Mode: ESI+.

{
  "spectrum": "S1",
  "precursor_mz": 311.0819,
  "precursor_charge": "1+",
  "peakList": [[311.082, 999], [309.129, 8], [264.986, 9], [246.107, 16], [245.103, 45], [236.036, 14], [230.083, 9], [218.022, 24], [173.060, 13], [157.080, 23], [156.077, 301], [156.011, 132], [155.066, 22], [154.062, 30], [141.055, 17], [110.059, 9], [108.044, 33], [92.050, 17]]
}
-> Ion formula C12H15N4O4S+; adduct and structure open. Class: Benzene and substituted derivatives. Estimated probability 1.00. Eluted at 3.3 min.
Annotated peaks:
  311.082 C12H15N4O4S+ (precursor)
  245.103 C12H13N4O2+ loss of H2O2S
  218.022 C6H8N3O4S+ loss of C6H7N
  156.077 C6H10N3O2+ loss of C6H5NO2S
  156.011 C6H6NO2S+ loss of C6H9N3O2
  154.062 C6H8N3O2+ loss of C6H7NO2S
  141.055 C7H9O3+ loss of C5H6N4OS
  108.044 C6H6NO+
  92.050 C6H6N+

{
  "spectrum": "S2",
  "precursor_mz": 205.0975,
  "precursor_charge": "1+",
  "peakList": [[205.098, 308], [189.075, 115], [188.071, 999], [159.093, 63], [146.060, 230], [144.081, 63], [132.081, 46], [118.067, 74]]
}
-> [M+H]+, C11H12N2O2, NC(Cc1c[nH]c2ccccc12)C(=O)O, Tryptophan [level 2] Alternative with the same formula: O=C(O)CNCc1c[nH]c2ccccc12. Class: Indoles and derivatives. Eluted at 1.5 min.
Annotated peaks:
  205.098 C11H13N2O2+ (precursor)
  188.071 C11H10NO2+ loss of NH3
  146.060 C9H8NO+ loss of C2H5NO
  144.081 C10H10N+ loss of CH3NO2
  132.081 C9H10N+ loss of C2H3NO2

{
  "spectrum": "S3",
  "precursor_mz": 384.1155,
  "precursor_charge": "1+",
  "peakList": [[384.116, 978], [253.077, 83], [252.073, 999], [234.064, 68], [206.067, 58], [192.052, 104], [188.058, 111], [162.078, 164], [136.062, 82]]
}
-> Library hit: S-N6-succinyladenosine; C14H17N5O8; [M+H]+; O=C(O)CC(Nc1ncnc2c1ncn2C1OC(CO)C(O)C1O)C(=O)O. Belongs to Purine nucleosides. Eluted at 1.5 min.
Annotated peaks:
  384.116 C14H18N5O8+ (precursor)
  252.073 C9H10N5O4+ (piece *n1cnc2c(NC(CC(=O)O)C(=O)O)ncnc21)
  206.067 C8H8N5O2+ loss of C6H10O6
  192.052 C7H6N5O2+ loss of C7H12O6
  188.058 C10H8N2O2+•
  162.078 C7H8N5+
  136.062 C5H6N5+ protonated adenine

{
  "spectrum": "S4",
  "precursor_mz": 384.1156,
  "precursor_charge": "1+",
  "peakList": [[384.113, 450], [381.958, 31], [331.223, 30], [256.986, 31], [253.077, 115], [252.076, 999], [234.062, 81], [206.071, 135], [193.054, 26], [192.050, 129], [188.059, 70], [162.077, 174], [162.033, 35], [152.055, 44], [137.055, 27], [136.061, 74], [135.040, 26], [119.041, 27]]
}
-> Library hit: S-N6-succinyladenosine; C14H17N5O8; [M+H]+; O=C(O)CC(Nc1ncnc2c1ncn2C1OC(CO)C(O)C1O)C(=O)O. Compound class: Purine nucleosides. Eluted at 1.4 min.
Annotated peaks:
  384.113 C14H18N5O8+ (precursor)
  234.062 C9H8N5O3+ loss of C5H10O5
  206.071 C13H8N3+ loss of CH10N2O8
  192.050 C6H10NO6+ loss of C8H8N4O2
  162.077 C7H8N5+

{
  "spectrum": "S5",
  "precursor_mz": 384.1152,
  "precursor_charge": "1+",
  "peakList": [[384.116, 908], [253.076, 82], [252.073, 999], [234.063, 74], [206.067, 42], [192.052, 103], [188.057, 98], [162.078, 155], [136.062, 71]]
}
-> [M+H]+ of S-N6-succinyladenosine (C14H17N5O8); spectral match. O=C(O)CC(Nc1ncnc2c1ncn2C1OC(CO)C(O)C1O)C(=O)O. Belongs to Nucleosides, nucleotides, and analogues / Purine nucleosides. Eluted at 1.5 min.
Annotated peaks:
  384.116 C14H18N5O8+ (precursor)
  252.073 C9H10N5O4+ (piece *n1cnc2c(NC(CC(=O)O)C(=O)O)ncnc21)
  234.063 C9H8N5O3+ loss of C5H10O5
  206.067 C8H8N5O2+ loss of C6H10O6
  192.052 C9H8N2O3+•
  188.057 C8H6N5O+ loss of C6H12O7
  162.078 C7H8N5+
  136.062 C5H6N5+ protonated adenine

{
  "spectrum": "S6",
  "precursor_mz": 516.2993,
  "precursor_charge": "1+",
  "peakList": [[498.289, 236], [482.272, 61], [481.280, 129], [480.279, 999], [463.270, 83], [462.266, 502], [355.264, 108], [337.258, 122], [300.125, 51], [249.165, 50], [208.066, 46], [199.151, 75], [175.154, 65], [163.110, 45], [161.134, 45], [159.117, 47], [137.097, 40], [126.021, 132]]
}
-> Formula C26H45NO7S, ion [M+H]+. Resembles taurohyocholic acid (C(CC(C)C1CCC2C3C(O)C(O)C4CC(O)CCC4(C)C3CCC12C)C(=O)NCCS(=O)(=O)O) but not peak for peak; possibly an isomer. Class: Steroids and steroid derivatives. Eluted at 3.6 min.
Annotated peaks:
  498.289 C26H44NO6S+ loss of H2O
  480.279 C26H42NO5S+ loss of 2 H2O
  462.266 C26H40NO4S+ loss of 3 H2O
  355.264 C24H35O2+ loss of C2H11NO5S
  337.258 C17H37O6+ loss of C9H9NOS
  126.021 C2H8NO3S+

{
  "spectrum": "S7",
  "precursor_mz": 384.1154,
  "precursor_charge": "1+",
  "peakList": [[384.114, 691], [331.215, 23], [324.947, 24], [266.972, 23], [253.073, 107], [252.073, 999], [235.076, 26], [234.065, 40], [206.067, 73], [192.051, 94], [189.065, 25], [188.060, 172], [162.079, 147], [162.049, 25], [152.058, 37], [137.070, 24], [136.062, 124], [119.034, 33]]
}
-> C14H17N5O8, [M+H]+: S-N6-succinyladenosine or an isomer (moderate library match). O=C(O)CC(Nc1ncnc2c1ncn2C1OC(CO)C(O)C1O)C(=O)O. Belongs to Nucleosides, nucleotides, and analogues / Purine nucleosides. Eluted at 1.4 min.
Annotated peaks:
  384.114 C14H18N5O8+ (precursor)
  252.073 C9H10N5O4+ loss of C5H8O4
  206.067 C8H8N5O2+ loss of C6H10O6
  192.051 C7H6N5O2+ loss of C7H12O6
  162.079 C9H10N2O+•
  136.062 C5H6N5+

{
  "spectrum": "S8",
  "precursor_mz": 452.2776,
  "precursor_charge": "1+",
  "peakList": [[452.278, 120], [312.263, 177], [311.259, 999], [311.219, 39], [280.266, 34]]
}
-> Fragments are those of a lysophosphatidylethanolamine. Mass fits LPE 16:1, C21H42NO7P, as [M+H]+. Eluted at 6.4 min.
Annotated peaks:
  452.278 C21H43NO7P+ (precursor)
  311.259 C19H35O3+ loss of C2H8NO4P

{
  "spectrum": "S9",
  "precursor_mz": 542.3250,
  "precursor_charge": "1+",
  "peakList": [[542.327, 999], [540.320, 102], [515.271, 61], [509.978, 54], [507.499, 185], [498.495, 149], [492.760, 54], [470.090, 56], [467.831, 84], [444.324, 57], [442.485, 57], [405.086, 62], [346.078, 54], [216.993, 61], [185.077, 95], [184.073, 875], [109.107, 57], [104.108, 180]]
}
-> LPC 20:5, C28H48NO7P, [M+H]+; lysophosphatidylcholine by its class-specific fragments. Eluted at 6.6 min.
Annotated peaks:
  444.324 C24H47NO4P+ loss of C4H2O3
  184.073 C5H15NO4P+

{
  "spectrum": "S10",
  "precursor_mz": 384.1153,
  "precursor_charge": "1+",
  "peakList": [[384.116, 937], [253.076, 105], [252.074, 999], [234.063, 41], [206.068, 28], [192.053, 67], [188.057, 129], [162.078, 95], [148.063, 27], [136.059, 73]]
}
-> Level 2: S-N6-succinyladenosine | C14H17N5O8 | [M+H]+ | O=C(O)CC(Nc1ncnc2c1ncn2C1OC(CO)C(O)C1O)C(=O)O. (Nucleosides, nucleotides, and analogues / Purine nucleosides). Eluted at 1.4 min.
Annotated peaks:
  384.116 C14H18N5O8+ (precursor)
  252.074 C11H12N2O5+•
  206.068 C8H8N5O2+ loss of C6H10O6
  188.057 C8H6N5O+ loss of C6H12O7

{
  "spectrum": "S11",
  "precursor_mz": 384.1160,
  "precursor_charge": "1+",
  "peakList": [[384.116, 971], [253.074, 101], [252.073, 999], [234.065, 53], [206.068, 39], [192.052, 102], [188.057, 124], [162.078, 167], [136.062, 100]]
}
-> [M+H]+, C14H17N5O8, O=C(O)CC(Nc1ncnc2c1ncn2C1OC(CO)C(O)C1O)C(=O)O, S-N6-succinyladenosine [level 2]. (Purine nucleosides). Eluted at 1.5 min.
Annotated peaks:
  384.116 C14H18N5O8+ (precursor)
  252.073 C9H10N5O4+ (piece *n1cnc2c(NC(CC(=O)O)C(=O)O)ncnc21)
  192.052 C7H6N5O2+ loss of C7H12O6
  162.078 C7H8N5+
  136.062 C5H6N5+ protonated adenine

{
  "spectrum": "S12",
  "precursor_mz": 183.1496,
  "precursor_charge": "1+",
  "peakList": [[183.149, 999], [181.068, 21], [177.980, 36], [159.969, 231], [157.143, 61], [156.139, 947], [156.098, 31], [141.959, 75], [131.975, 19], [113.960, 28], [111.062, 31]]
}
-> Ion C10H19N2O+, likely [M+H]+ of C10H18N2O; structure open. Estimated probability 0.90. Eluted at 3.1 min.
Annotated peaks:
  183.149 C10H19N2O+ (precursor)
  156.139 C9H18NO+ loss of HCN

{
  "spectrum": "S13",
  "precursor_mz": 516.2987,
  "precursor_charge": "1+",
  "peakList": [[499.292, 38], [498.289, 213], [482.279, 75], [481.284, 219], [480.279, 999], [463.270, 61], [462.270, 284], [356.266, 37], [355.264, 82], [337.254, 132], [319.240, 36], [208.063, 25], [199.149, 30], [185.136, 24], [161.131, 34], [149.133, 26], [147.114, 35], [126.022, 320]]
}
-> [M+H]+ of C26H45NO7S. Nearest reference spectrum taurohyocholic acid, OS(=O)(=O)CCNC(=O)CCC(C)C1CCC2C3C(O)C(O)C4CC(O)CCC4(C)C3CCC12C; the fit is partial, so an isomer is as likely. Compound class: Steroids and steroid derivatives. Eluted at 3.7 min.
Annotated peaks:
  498.289 C26H44NO6S+ loss of H2O
  480.279 C26H42NO5S+ loss of 2 H2O
  463.270 C23H43O7S+ loss of C3H3N
  355.264 C24H35O2+ loss of C2H11NO5S
  337.254 C24H33O+ loss of C2H13NO6S
  319.240 C24H31+ loss of C2H15NO7S
  126.022 C2H8NO3S+

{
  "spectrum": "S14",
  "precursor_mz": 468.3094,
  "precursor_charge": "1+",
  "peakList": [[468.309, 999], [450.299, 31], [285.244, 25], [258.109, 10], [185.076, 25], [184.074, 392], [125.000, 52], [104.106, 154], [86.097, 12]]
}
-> Fragments are those of a lysophosphatidylcholine. Mass fits LPC 14:0, C22H46NO7P, as [M+H]+. Eluted at 6.4 min.
Annotated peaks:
  468.309 C22H47NO7P+ (precursor)
  450.299 C22H45NO6P+ loss of H2O
  184.074 C5H15NO4P+
  125.000 C2H6O4P+
  104.106 C5H14NO+

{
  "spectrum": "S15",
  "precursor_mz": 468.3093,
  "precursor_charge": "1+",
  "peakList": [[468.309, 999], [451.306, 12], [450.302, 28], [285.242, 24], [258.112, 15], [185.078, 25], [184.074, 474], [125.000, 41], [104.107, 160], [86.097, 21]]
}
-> [M+H]+ of LPC 14:0, C22H46NO7P (rule-based lipid annotation). Eluted at 6.4 min.
Annotated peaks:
  468.309 C22H47NO7P+ (precursor)
  285.242 C17H33O3+ loss of C5H14NO4P
  184.074 C5H15NO4P+
  125.000 C2H6O4P+
  104.107 C5H14NO+
  86.097 C5H12N+

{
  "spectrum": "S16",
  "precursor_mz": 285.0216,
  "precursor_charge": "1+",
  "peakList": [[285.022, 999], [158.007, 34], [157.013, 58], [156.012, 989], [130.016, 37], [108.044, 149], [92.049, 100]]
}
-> C10H9ClN4O2S, seen as [M+H]+; assigned to Sulfachloropyridazine, Nc1ccc(S(=O)(=O)Nc2ccc(Cl)nn2)cc1. Class: Benzene and substituted derivatives. Estimated probability 0.91. Eluted at 2.5 min.
Ranked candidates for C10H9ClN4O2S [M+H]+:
  Sulfachloropyridazine, Nc1ccc(S(=O)(=O)Nc2ccc(Cl)nn2)cc1 0.91
  Sulfaclozine, Nc1ccc(S(=O)(=O)Nc2cncc(Cl)n2)cc1 0.04
  not listed 0.05
Annotated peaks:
  285.022 C10H10ClN4O2S+ (precursor)
  156.012 C6H6NO2S+ (piece *S(=O)(=O)c1ccc(N)cc1)
  108.044 C6H6NO+ loss of C4H4ClN3OS
  92.049 C6H6N+ (piece *c1ccc(N)cc1)

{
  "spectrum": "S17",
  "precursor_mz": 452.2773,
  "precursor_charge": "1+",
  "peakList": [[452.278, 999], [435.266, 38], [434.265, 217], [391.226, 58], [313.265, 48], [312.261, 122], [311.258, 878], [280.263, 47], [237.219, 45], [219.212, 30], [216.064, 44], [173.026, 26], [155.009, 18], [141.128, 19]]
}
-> Fragments are those of a lysophosphatidylethanolamine. Mass fits LPE 16:1, C21H42NO7P, as [M+H]+. Eluted at 6.6 min.
Annotated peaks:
  452.278 C21H43NO7P+ (precursor)
  434.265 C21H41NO6P+ loss of H2O
  311.258 C19H35O3+ loss of C2H8NO4P
  280.263 C18H34NO+ loss of C3H9O6P

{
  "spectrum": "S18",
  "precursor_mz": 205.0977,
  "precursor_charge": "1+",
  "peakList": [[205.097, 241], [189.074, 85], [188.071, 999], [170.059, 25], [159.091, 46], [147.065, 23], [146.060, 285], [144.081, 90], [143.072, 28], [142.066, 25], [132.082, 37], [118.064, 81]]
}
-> [M+H]+ of Tryptophan (C11H12N2O2); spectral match. NC(Cc1c[nH]c2ccccc12)C(=O)O The isomer O=C(O)CNCc1c[nH]c2ccccc12 fits about as well. (Organoheterocyclic compounds / Indoles and derivatives). Eluted at 1.5 min.
Annotated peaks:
  205.097 C11H13N2O2+ (precursor)
  188.071 C11H10NO2+ loss of NH3
  159.091 C10H11N2+ loss of CH2O2
  146.060 C9H8NO+ loss of C2H5NO
  144.081 C10H10N+ loss of CH3NO2
  142.066 C10H8N+ loss of CH5NO2
  118.064 C8H8N+ loss of C3H5NO2

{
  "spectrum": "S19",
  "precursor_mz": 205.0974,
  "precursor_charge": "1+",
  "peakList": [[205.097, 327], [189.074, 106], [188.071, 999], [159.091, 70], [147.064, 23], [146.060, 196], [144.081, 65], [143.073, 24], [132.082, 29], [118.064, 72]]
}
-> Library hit: Tryptophan; C11H12N2O2; [M+H]+; O=C(O)C(N)Cc1c[nH]c2ccccc12. The isomer O=C(O)CNCc1c[nH]c2ccccc12 fits about as well. Class: Indoles and derivatives. Eluted at 1.5 min.
Annotated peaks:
  205.097 C11H13N2O2+ (precursor)
  188.071 C11H10NO2+ loss of NH3
  159.091 C10H11N2+ loss of CH2O2
  146.060 C9H8NO+ loss of C2H5NO
  144.081 C10H10N+ loss of CH3NO2
  118.064 C8H8N+ loss of C3H5NO2

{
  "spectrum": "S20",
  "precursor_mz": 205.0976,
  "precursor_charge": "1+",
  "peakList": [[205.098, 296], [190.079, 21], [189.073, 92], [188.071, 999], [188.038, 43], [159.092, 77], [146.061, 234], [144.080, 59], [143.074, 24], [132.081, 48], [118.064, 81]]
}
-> Putatively Tryptophan (C11H12N2O2, [M+H]+): NC(Cc1c[nH]c2ccccc12)C(=O)O Could also be O=C(O)CNCc1c[nH]c2ccccc12. Compound class: Organoheterocyclic compounds / Indoles and derivatives. Eluted at 1.4 min.
Annotated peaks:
  205.098 C11H13N2O2+ (precursor)
  188.071 C11H10NO2+ loss of NH3
  159.092 C10H11N2+ loss of CH2O2
  146.061 C9H8NO+ loss of C2H5NO
  144.080 C10H10N+ loss of CH3NO2
  132.081 C9H10N+ loss of C2H3NO2
  118.064 C8H8N+ loss of C3H5NO2

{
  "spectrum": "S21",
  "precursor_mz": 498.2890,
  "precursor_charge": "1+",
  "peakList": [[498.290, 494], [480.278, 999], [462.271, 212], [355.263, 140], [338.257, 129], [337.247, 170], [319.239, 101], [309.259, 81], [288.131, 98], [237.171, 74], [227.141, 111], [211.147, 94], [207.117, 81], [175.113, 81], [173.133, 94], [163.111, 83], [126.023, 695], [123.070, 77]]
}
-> Ion formula C26H44NO6S+; adduct and structure open. Class: Steroids and steroid derivatives. Estimated probability 0.99. Eluted at 3.7 min.
Annotated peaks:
  498.290 C26H44NO6S+ (precursor)
  480.278 C26H42NO5S+ loss of H2O
  355.263 C24H35O2+ loss of C2H9NO4S
  309.259 C23H33+ loss of C3H11NO6S
  237.171 C11H25O5+
  211.147 C16H19+
  207.117 C16H15+
  163.111 C11H15O+
  126.023 C2H8NO3S+

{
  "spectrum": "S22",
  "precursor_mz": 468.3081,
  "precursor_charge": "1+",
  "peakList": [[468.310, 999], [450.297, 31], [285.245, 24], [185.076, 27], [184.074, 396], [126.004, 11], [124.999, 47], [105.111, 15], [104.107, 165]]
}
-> [M+H]+ of LPC 14:0, C22H46NO7P (rule-based lipid annotation). Eluted at 6.4 min.
Annotated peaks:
  468.310 C22H47NO7P+ (precursor)
  450.297 C22H45NO6P+ loss of H2O
  184.074 C5H15NO4P+
  104.107 C5H14NO+

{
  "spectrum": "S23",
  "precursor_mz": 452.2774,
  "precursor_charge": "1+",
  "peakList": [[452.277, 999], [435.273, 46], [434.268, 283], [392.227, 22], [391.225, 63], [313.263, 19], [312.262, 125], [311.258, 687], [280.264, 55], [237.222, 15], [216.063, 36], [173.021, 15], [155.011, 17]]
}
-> Level 3: LPE 16:1 | C21H42NO7P | [M+H]+. Eluted at 6.6 min.
Annotated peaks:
  452.277 C21H43NO7P+ (precursor)
  434.268 C21H41NO6P+ loss of H2O
  391.225 C19H36O6P+ loss of C2H7NO
  311.258 C19H35O3+ loss of C2H8NO4P
  280.264 C18H34NO+ loss of C3H9O6P
  216.063 C5H15NO6P+

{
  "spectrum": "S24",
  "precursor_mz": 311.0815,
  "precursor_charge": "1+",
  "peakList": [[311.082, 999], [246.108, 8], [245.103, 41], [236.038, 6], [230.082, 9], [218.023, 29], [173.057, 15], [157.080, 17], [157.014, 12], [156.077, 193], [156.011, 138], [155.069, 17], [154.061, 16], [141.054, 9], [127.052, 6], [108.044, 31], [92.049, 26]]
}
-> [M+H]+, C12H14N4O4S, c1(S(=O)(=O)Nc2cc(OC)nc(OC)n2)ccc(N)cc1, Sulfadimethoxine [level 2] The isomer Sulfadoxine (COc1ncnc(NS(=O)(=O)c2ccc(N)cc2)c1OC) fits about as well. Compound class: Benzenoids / Benzene and substituted derivatives. Eluted at 3.3 min.
Annotated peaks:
  311.082 C12H15N4O4S+ (precursor)
  245.103 C12H13N4O2+ loss of H2O2S
  236.038 C11H10NO3S+ loss of CH5N3O
  218.023 C6H8N3O4S+ loss of C6H7N
  156.077 C6H10N3O2+ loss of C6H5NO2S
  156.011 C6H6NO2S+ loss of C6H9N3O2
  154.061 C6H8N3O2+ loss of C6H7NO2S
  108.044 C6H6NO+
  92.049 C6H6N+

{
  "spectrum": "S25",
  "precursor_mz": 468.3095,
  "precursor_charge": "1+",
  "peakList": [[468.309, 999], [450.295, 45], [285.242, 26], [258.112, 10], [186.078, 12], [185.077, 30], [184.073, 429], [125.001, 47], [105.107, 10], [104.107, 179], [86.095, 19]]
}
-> Lipid: LPC 14:0 (C22H46NO7P, [M+H]+). The spectrum gives chain length, not branching or attachment site. Eluted at 6.3 min.
Annotated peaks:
  468.309 C22H47NO7P+ (precursor)
  285.242 C17H33O3+ loss of C5H14NO4P
  184.073 C5H15NO4P+
  125.001 C2H6O4P+
  104.107 C5H14NO+

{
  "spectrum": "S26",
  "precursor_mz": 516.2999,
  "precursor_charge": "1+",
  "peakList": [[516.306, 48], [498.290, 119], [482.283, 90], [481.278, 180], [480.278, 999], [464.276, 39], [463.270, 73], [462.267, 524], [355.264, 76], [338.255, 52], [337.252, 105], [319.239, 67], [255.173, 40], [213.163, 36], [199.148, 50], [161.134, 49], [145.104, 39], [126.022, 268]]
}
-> [M+H]+ of C26H45NO7S. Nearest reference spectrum taurohyocholic acid, CC(CCC(=O)NCCS(=O)(=O)O)C1CCC2C3C(O)C(O)C4CC(O)CCC4(C)C3CCC12C; the fit is partial, so an isomer is as likely. Class: Lipids and lipid-like molecules / Steroids and steroid derivatives. Eluted at 3.6 min.
Annotated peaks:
  498.290 C26H44NO6S+ loss of H2O
  480.278 C26H42NO5S+ loss of 2 H2O
  462.267 C26H40NO4S+ loss of 3 H2O
  355.264 C24H35O2+ loss of C2H11NO5S
  337.252 C24H33O+ loss of C2H13NO6S
  126.022 C2H8NO3S+

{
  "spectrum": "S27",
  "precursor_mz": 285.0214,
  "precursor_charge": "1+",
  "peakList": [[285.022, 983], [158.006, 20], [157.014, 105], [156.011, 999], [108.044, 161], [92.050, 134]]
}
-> C10H9ClN4O2S, seen as [M+H]+; assigned to Sulfachloropyridazine, Nc1ccc(S(=O)(=O)Nc2ccc(Cl)nn2)cc1. Class: Benzene and substituted derivatives. Estimated probability 0.91. Eluted at 2.4 min.
Ranked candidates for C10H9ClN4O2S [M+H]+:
  Sulfachloropyridazine, Nc1ccc(S(=O)(=O)Nc2ccc(Cl)nn2)cc1 0.91
  Sulfaclozine, Nc1ccc(S(=O)(=O)Nc2cncc(Cl)n2)cc1 0.04
  not listed 0.05
Annotated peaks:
  285.022 C10H10ClN4O2S+ (precursor)
  156.011 C6H6NO2S+ (piece *S(=O)(=O)c1ccc(N)cc1)
  108.044 C6H6NO+ loss of C4H4ClN3OS
  92.050 C6H6N+ (piece *c1ccc(N)cc1)

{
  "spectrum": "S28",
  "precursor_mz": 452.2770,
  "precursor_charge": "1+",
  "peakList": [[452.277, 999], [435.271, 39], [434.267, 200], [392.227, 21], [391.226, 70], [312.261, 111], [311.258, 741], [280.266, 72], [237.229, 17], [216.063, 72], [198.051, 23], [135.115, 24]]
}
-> LPE 16:1, C21H42NO7P, [M+H]+; lysophosphatidylethanolamine by its class-specific fragments. Eluted at 6.5 min.
Annotated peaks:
  452.277 C21H43NO7P+ (precursor)
  434.267 C21H41NO6P+ loss of H2O
  391.226 C19H36O6P+ loss of C2H7NO
  311.258 C19H35O3+ loss of C2H8NO4P
  216.063 C5H15NO6P+

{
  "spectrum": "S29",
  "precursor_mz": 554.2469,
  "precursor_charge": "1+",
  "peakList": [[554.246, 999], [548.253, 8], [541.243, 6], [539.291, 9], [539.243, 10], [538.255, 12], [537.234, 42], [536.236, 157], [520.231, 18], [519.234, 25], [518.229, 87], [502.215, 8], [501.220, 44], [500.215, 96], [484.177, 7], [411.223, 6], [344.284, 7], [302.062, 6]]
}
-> Formula C28H30F3N7O2 ([M+H]+), rings plus double bonds: 16. No structure assigned. Eluted at 4.2 min.
Annotated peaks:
  554.246 C28H31F3N7O2+ (precursor)
  536.236 C28H29F3N7O+ loss of H2O
  518.229 C28H27F3N7+ loss of 2 H2O
  500.215 C25H27F3N6O2+•

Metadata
Source: Mus musculus
Instrument: maXis
Treatment: Streptococcus with saline
Material: fetal intestine
Dataset: CalTech murine model autism study
